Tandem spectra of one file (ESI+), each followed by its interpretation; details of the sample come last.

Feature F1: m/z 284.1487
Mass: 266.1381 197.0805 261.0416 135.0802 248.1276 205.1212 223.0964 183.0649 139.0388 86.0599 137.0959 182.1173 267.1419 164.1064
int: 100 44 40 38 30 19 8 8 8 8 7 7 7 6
ion: [C14H20NO4+ (loss of H2O)] [C10H13O4+ (loss of C4H9NO)] - [C9H11O+] [C14H18NO3+ (loss of 2 H2O)] [C13H17O2+ (loss of CH5NO3)] [C12H15O4+ (loss of C2H7NO)] [C9H11O4+] [C7H7O3+] [C4H8NO+] [C9H13O+] [C10H16NO2+] - [C10H14NO+]
Annotation: Ion formula C14H22NO5+; adduct and structure open. tR 3.5 min.

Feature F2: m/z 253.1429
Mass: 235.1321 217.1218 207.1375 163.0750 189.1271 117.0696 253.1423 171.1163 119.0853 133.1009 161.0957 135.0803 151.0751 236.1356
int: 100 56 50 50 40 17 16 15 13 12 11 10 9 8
ion: [C14H19O3+ (loss of H2O)] [C14H17O2+ (loss of 2 H2O)] [C13H19O2+ (loss of CH2O2)] [C10H11O2+ (loss of C4H10O2)] [C13H17O+ (loss of CH2O2 + H2O)] [C9H9+] [C14H21O4+ (precursor)] - [C9H11+] [C10H13+] [C11H13O+ (loss of C3H8O3)] [C9H11O+] [C9H11O2+] -
Annotation: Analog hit: 9a-hydroxy-3,4a,5-trimethyl-5,6,7,8,8a,9-hexahydro-4H-benzo[f][1]benzofuran-2-one | CC1=C2CC3(C)C(C)CCCC3CC2(O)OC1=O | [M+H]+ | delta +1.9793 | +O -CH2. Likely C14H20O4, observed as [M+H]+. The scaffold is a hypothesis. tR 3.5 min.

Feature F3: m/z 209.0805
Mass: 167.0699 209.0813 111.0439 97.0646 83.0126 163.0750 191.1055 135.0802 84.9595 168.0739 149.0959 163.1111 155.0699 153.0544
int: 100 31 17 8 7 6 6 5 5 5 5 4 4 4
ion: [C9H11O3+ (loss of C2H2O)] [C11H13O4+ (precursor)] [C6H7O2+ (loss of C5H6O2)] [C6H9O+] [C4H3O2+] [C10H11O2+ (loss of CH2O2)] - [C9H11O+ (loss of C2H2O3)] - - - - - -
Annotation: Ion formula C11H13O4+; adduct and structure open. tR 3.4 min.

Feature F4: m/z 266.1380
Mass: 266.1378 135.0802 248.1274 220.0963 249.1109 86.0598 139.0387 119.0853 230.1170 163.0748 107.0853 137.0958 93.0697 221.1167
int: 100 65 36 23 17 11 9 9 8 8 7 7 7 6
ion: [C14H20NO4+ (precursor)] [C9H11O+] [C14H18NO3+ (loss of H2O)] [C12H14NO3+ (loss of C2H6O)] [C14H17O4+ (loss of NH3)] [C4H8NO+] [C7H7O3+] [C9H11+] [C14H16NO2+ (loss of 2 H2O)] [C10H11O2+] [C8H11+] [C9H13O+] [C7H9+] [C13H17O3+ (loss of CH3NO)]
Annotation: Ion formula C14H20NO4+; adduct and structure open. tR 3.5 min.

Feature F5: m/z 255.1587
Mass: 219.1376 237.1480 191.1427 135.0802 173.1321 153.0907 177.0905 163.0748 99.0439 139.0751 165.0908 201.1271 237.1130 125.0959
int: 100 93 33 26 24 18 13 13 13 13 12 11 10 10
ion: [C14H19O2+ (loss of 2 H2O)] [C14H21O3+ (loss of H2O)] [C13H19O+ (loss of CH2O2 + H2O)] [C9H11O+] [C13H17+ (loss of CH6O4)] [C9H13O2+] [C11H13O2+ (loss of C3H10O2)] - [C5H7O2+] [C8H11O2+] [C10H13O2+ (loss of C4H10O2)] [C14H17O+ (loss of 3 H2O)] - [C8H13O+]
Annotation: Ion formula C14H23O4+; adduct and structure open. tR 3.4 min.

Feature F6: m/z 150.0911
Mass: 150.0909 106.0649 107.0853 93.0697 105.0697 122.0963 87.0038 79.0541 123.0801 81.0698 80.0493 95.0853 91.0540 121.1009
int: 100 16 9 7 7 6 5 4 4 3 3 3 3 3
ion: [C9H12NO+ (precursor)] [C7H8N+ (loss of C2H4O)] [C8H11+ (loss of HNCO)] [C7H9+ (loss of C2H3NO)] [C8H9+ (loss of CH3NO)] [C8H12N+ (loss of CO)] - [C6H7+ (loss of C3H5NO)] [C8H11O+ (loss of HCN)] [C6H9+ (loss of C3H3NO)] [C5H6N+ (loss of C4H6O)] [C7H11+ (loss of C2HNO)] [C7H7+ (loss of C2H5NO)] -
Annotation: Ion formula C9H12NO+; adduct and structure open. tR 3.5 min.

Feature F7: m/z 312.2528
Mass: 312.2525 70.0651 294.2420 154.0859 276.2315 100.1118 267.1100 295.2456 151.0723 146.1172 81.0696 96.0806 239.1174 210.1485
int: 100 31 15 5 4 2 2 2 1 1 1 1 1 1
ion: [C18H34NO3+ (precursor)] [C4H8N+] [C18H32NO2+ (loss of H2O)] [C8H12NO2+] [C18H30NO+ (loss of 2 H2O)] [C6H14N+] - - - [C7H16NO2+] - - - -
Annotation: Ion formula C18H34NO3+; adduct and structure open. tR 3.4 min.

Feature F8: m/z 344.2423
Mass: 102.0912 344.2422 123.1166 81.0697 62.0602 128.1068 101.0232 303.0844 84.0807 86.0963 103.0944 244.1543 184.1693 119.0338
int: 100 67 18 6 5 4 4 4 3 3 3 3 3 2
ion: [C5H12NO+] [C18H34NO5+ (precursor)] [C9H15+] [C6H9+] [C2H8NO+] [C7H14NO+] [C4H5O3+] - - - - - - -
Annotation: Likely formula C18H33NO5 ([M+H]+, ion C18H34NO5+). Class: Fatty Acyls. tR 3.4 min.
Candidates for C18H33NO5 [M+H]+, with the chance of each: CCCOC(=O)CCC(=O)OC1CC(C)(C)N(CCO)C(C)(C)C1 (in silico) (0.07) | CC(C)OC(=O)CCC(=O)OC1CC(C)(C)N(CCO)C(C)(C)C1 (in silico) (0.04) | other (0.89)

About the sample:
Sample origin: Alternaria
MS platform: Q Exactive
This injection: time: 3 weeks; material: fungal culture extract; method: C18 reverse phase, positive ESI, Q Exactive; extract: ethyl acetate
Title: Chemical and Genetic Fungal Diversity
MassIVE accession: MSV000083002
